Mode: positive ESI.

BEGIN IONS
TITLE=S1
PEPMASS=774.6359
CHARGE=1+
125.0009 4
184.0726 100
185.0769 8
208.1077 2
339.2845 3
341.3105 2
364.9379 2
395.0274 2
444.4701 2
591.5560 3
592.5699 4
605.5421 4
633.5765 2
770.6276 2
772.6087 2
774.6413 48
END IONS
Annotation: ether phosphatidylcholine; PC O-36:1; C44H88NO7P; [M+H]+. RT = 532 s.
Assigned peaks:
  774.6413 = C44H89NO7P+ (precursor)
  125.0009 = C2H6O4P+

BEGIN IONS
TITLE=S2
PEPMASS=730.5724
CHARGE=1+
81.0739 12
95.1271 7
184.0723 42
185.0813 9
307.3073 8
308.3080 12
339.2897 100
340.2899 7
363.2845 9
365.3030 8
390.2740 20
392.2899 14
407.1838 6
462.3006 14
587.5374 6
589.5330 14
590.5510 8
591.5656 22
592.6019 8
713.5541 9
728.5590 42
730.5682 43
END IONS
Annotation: The ion is C41H81NO7P+. RT = 617 s.
Assigned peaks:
  730.5682 = C41H81NO7P+ (precursor)
  592.6019 = C39H78NO2+
  590.5510 = C38H72NO3+
  589.5330 = C35H74O4P+
  587.5374 = C39H71O3+
  462.3006 = C23H45NO6P+
  392.2899 = C20H43NO4P+
  390.2740 = C20H41NO4P+
  365.3030 = C23H41O3+
  339.2897 = C21H39O3+
  185.0813 = C9H13O4+

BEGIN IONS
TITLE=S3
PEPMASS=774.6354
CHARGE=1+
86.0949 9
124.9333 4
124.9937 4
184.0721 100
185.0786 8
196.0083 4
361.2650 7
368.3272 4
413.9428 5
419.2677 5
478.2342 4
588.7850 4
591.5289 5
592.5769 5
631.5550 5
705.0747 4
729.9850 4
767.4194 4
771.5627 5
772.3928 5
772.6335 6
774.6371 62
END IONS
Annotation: ether phosphatidylcholine; PC O-36:1; C44H88NO7P; [M+H]+. RT = 509 s.
Assigned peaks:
  592.5769 = C42H74N+
  591.5289 = C38H71O4+
  419.2677 = C25H40O3P+
  86.0949 = C5H12N+

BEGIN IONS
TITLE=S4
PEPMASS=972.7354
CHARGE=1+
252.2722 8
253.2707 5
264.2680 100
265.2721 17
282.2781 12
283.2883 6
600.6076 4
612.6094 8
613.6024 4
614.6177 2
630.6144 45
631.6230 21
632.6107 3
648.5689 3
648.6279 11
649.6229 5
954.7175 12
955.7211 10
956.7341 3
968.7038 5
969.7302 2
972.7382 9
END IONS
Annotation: Likely formula C54H101NO13 ([M+H]+, ion C54H102NO13+). RT = 665 s.
Assigned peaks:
  972.7382 = C54H102NO13+ (precursor)
  954.7175 = C54H100NO12+ loss of H2O
  648.6279 = C42H82NO3+
  630.6144 = C42H80NO2+
  612.6094 = C42H78NO+
  282.2781 = C18H36NO+
  264.2680 = C18H34N+

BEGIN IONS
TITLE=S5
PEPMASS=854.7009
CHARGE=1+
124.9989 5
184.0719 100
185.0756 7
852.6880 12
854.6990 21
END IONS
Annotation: [M+H]+ of PC O-42:3, C50H96NO7P (rule-based lipid annotation). RT = 595 s.
Assigned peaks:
  854.6990 = C50H97NO7P+ (precursor)
  124.9989 = C2H6O4P+

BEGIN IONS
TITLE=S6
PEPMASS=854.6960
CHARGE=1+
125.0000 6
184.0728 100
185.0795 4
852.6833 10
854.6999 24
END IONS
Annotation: [M+H]+ of PC O-42:3, C50H96NO7P (rule-based lipid annotation). RT = 647 s.
Assigned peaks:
  854.6999 = C50H97NO7P+ (precursor)
  185.0795 = C9H13O4+
  125.0000 = C2H6O4P+

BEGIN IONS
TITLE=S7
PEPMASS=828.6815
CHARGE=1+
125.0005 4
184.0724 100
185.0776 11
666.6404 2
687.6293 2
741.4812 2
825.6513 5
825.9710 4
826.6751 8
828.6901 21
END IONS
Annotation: ether phosphatidylcholine; PC O-40:2; C48H94NO7P; [M+H]+. RT = 632 s.
Assigned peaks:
  828.6901 = C48H95NO7P+ (precursor)
  125.0005 = C2H6O4P+

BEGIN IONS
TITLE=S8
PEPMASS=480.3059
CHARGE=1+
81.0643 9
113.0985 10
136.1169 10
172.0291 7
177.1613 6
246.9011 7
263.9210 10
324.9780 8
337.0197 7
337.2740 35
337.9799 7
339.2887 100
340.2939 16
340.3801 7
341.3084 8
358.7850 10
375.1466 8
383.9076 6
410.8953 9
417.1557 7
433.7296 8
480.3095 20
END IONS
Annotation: Level 3: LPE 18:1 | C23H46NO7P | [M+H]+. RT = 392 s.
Assigned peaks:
  480.3095 = C23H47NO7P+ (precursor)
  339.2887 = C21H39O3+
  337.2740 = C21H37O3+

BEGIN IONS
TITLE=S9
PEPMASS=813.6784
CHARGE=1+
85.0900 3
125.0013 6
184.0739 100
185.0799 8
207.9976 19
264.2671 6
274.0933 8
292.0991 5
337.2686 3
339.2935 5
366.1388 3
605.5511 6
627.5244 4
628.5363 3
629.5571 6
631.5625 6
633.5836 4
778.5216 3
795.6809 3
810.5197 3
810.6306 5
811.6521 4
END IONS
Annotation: sphingomyelin; SM 42:2;O2; C47H93N2O6P; [M+H]+. RT = 522 s.
Assigned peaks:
  264.2671 = C18H34N+

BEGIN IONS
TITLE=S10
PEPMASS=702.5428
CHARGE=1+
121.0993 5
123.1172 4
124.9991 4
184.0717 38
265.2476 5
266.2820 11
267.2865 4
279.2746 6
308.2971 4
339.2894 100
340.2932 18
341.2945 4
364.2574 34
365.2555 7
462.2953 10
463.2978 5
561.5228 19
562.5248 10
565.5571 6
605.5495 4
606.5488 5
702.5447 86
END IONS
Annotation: The ion is C39H77NO7P+. RT = 651 s.
Assigned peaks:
  702.5447 = C39H77NO7P+ (precursor)
  606.5488 = C38H72NO4+ loss of CH5O3P
  565.5571 = C37H73O3+
  561.5228 = C37H69O3+
  462.2953 = C23H45NO6P+
  364.2574 = C18H39NO4P+
  339.2894 = C21H39O3+
  266.2820 = C18H36N+
  124.9991 = C2H6O4P+
  123.1172 = C9H15+

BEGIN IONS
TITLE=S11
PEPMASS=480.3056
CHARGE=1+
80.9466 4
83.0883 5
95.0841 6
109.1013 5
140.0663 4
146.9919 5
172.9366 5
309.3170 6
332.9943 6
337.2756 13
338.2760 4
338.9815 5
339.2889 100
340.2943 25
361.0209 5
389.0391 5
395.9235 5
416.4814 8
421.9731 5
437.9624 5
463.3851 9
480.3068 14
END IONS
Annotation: Level 3: LPE 18:1 | C23H46NO7P | [M+H]+. The chain is known only by its carbons and double bonds. RT = 427 s.
Assigned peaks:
  480.3068 = C23H47NO7P+ (precursor)
  339.2889 = C21H39O3+
  337.2756 = C21H37O3+
  309.3170 = C21H41O+
  109.1013 = C8H13+
  95.0841 = C7H11+

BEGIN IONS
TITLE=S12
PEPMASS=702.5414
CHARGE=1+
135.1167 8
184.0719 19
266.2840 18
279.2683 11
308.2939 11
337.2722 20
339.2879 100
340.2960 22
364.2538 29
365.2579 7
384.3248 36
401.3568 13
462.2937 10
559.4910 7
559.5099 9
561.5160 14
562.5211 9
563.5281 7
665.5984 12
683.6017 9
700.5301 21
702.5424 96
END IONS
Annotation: The ion is C39H77NO7P+. RT = 682 s.
Assigned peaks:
  702.5424 = C39H77NO7P+ (precursor)
  562.5211 = C36H68NO3+
  559.5099 = C37H67O3+
  462.2937 = C23H45NO6P+
  384.3248 = C26H42NO+
  339.2879 = C21H39O3+
  337.2722 = C21H37O3+
  308.2939 = C20H38NO+
  279.2683 = C19H35O+
  266.2840 = C18H36N+
  135.1167 = C10H15+

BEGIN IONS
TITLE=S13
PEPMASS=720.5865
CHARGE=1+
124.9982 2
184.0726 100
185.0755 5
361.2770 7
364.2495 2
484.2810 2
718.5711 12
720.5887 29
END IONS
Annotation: Lipid: PC O-32:0 (C40H82NO7P, [M+H]+). RT = 671 s

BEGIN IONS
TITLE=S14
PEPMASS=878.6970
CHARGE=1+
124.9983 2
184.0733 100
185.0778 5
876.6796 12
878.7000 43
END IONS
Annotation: ether phosphatidylcholine; PC O-44:5; C52H96NO7P; [M+H]+. RT = 655 s

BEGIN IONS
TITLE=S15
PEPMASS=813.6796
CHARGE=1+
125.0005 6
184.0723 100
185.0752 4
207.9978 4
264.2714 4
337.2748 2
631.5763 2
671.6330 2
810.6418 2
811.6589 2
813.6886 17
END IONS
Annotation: [M+H]+ of SM 42:2;O2, C47H93N2O6P (rule-based lipid annotation). RT = 568 s.
Assigned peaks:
  813.6886 = C47H94N2O6P+ (precursor)
  125.0005 = C2H6O4P+

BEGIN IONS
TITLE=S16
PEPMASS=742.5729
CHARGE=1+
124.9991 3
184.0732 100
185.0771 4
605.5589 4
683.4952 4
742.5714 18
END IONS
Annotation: Likely formula C42H80NO7P ([M+H]+, ion C42H81NO7P+). Likely class: Glycerophospholipids. RT = 697 s.
Assigned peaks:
  742.5714 = C42H81NO7P+ (precursor)
  683.4952 = C39H72O7P+ loss of C3H9N

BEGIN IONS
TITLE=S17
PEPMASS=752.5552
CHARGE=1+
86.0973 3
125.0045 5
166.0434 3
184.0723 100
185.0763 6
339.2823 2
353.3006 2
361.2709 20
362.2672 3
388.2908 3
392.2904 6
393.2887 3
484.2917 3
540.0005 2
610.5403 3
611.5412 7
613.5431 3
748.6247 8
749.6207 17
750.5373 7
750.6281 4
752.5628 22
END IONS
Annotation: The ion is C41H80NNaO7P+. Another ion of the same compound would help confirm this. RT = 610 s.
Assigned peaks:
  752.5628 = C41H80NNaO7P+ (precursor)
  611.5412 = C39H72NaO3+

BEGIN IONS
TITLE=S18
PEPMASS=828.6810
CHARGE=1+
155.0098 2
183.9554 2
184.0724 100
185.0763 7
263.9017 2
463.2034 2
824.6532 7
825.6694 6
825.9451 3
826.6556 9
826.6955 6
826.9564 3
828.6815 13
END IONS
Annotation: Lipid: PC O-40:2 (C48H94NO7P, [M+H]+). RT = 607 s

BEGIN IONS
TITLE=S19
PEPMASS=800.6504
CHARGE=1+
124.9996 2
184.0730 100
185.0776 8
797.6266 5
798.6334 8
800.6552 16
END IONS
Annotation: [M+H]+ of PC O-38:2, C46H90NO7P (rule-based lipid annotation). RT = 648 s

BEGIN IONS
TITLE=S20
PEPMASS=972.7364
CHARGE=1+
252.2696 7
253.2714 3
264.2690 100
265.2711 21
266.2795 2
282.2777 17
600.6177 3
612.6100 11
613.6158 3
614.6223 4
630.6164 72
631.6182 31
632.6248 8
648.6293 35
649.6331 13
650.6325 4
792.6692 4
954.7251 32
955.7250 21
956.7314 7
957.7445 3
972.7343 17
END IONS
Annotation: Likely formula C54H101NO13 ([M+H]+, ion C54H102NO13+). RT = 603 s.
Assigned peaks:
  972.7343 = C54H102NO13+ (precursor)
  954.7251 = C54H100NO12+ loss of H2O
  648.6293 = C42H82NO3+
  630.6164 = C42H80NO2+
  614.6223 = C42H80NO+
  612.6100 = C42H78NO+
  282.2777 = C18H36NO+
  264.2690 = C18H34N+
  252.2696 = C17H34N+

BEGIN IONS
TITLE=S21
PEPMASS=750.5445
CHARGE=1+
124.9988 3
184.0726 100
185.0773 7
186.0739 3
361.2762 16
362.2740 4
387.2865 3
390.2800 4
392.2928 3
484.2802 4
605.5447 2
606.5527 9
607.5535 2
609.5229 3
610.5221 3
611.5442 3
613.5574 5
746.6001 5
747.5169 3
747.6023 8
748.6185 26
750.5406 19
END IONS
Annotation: The ion is C43H77NO7P+. RT = 684 s.
Assigned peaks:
  750.5406 = C43H77NO7P+ (precursor)
  613.5574 = C41H73O3+
  390.2800 = C27H36NO+

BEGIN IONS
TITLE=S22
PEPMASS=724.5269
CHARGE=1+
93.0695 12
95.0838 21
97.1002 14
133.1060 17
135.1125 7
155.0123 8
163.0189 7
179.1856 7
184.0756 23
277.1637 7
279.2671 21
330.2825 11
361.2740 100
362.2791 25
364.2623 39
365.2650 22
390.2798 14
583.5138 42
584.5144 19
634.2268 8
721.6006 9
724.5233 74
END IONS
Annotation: The ion is C41H75NO7P+. RT = 611 s.
Assigned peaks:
  724.5233 = C41H75NO7P+ (precursor)
  390.2798 = C27H36NO+
  365.2650 = C22H37O4+
  361.2740 = C23H37O3+
  279.2671 = C19H35O+
  97.1002 = C7H13+
  95.0838 = C7H11+
  93.0695 = C7H9+

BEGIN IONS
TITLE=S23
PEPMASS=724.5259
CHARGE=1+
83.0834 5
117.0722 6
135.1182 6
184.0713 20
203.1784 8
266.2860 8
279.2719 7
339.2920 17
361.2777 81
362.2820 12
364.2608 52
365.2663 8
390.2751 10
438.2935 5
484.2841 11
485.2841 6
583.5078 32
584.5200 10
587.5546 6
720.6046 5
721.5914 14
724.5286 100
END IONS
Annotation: The ion is C41H75NO7P+. RT = 646 s.
Assigned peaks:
  724.5286 = C41H75NO7P+ (precursor)
  583.5078 = C39H67O3+
  484.2841 = C25H43NO6P+
  438.2935 = C21H45NO6P+
  266.2860 = C18H36N+
  203.1784 = C15H23+

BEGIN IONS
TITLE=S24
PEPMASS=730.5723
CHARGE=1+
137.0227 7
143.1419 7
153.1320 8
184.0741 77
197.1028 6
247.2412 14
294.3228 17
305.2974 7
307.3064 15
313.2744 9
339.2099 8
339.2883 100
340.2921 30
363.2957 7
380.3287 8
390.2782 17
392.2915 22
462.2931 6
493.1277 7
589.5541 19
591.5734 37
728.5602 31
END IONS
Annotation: The ion is C41H81NO7P+. Likely class: Glycerophospholipids. RT = 589 s.
Assigned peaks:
  591.5734 = C39H75O3+
  589.5541 = C39H73O3+
  462.2931 = C23H45NO6P+
  339.2883 = C21H39O3+
  313.2744 = C19H37O3+
  247.2412 = C18H31+
  143.1419 = C9H19O+
  137.0227 = C7H5O3+

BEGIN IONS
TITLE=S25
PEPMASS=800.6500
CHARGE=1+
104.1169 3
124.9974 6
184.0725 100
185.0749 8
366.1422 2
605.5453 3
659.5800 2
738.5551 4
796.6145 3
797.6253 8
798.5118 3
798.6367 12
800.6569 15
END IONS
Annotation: ether phosphatidylcholine; PC O-38:2; C46H90NO7P; [M+H]+. RT = 615 s

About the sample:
Sample origin: Homo sapiens
Mass spectrometer: maXis
Sample metadata: blank injection
This injection: extract: ethyl acetate and methanol; clinical group: cystic fibrosis; method: Bruker maXis Impact II, C18 reversed-phase LC-MS/MS; material: sputum
Title: Longitudinal CF Sputum Samples
Repository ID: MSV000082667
